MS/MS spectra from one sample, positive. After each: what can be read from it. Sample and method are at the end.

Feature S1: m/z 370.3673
- 352.3540  1000 "C23H46NO+ loss of H2O"
- 353.3635  201
- 294.3215  122
- 123.1162  115 "C9H15+"
- 368.3882  100
- 312.2822  88
- 101.0589  76 "C5H9O2+"
- 350.3277  73
- 145.0475  70
- 259.2414  70
Assignment: The ion is C23H48NO2+. Estimated probability 0.99. Eluted at 8.3 min.

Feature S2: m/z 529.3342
- 529.3350  1000 "precursor"
- 319.1362  73
- 471.3306  19 "C26H47O7+ loss of H3NaO2"
- 255.2305  15 "C16H31O2+"
- 227.1995  14 "C14H27O2+"
- 275.1093  14 "C10H20NaO7+"
- 256.2289  12
- 472.3243  10
- 320.1426  9
- 115.0738  9
Assignment: Likely formula C26H50O9 ([M+Na]+, ion C26H50NaO9+). Estimated probability 0.96. Eluted at 7.0 min.
Possible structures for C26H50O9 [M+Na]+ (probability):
  CCCCCCCCCCCCCC(=O)OCCOCCOCCOCCOCCOCC(=O)O (in silico), p=0.21
  other, p=0.79

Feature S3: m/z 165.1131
- 165.1129  1000 "precursor"
- 124.0858  941 "C6H10N3+ loss of C2H3N"
- 125.0821  204 "C5H9N4+ loss of C3H4"
- 148.0862  198 "C8H10N3+ loss of NH3"
- 83.0593  173 "C4H7N2+ loss of C4H6N2"
- 94.0630  59
Assignment: The ion is C8H13N4+. Estimated probability 1.00. Eluted at 10.0 min.

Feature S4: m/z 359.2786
- 239.2357  1000 "C16H31O+"
- 283.2644  591
- 109.1014  201 "C8H13+"
- 95.0848  185 "C7H11+"
- 257.2586  149
- 308.8956  146
- 137.1319  143 "C10H17+"
- 99.1151  140
- 103.0423  130
- 240.2475  130
Assignment: The ion is C20H39O5+. Estimated probability 0.91. Eluted at 7.5 min.

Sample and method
Organism: Homo sapiens
Instrument: maXis
Study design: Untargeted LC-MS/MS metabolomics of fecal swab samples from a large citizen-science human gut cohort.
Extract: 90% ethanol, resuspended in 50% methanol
Clinical group: healthy
Material: feces
Study: AmericanGut3K dataset
Accession: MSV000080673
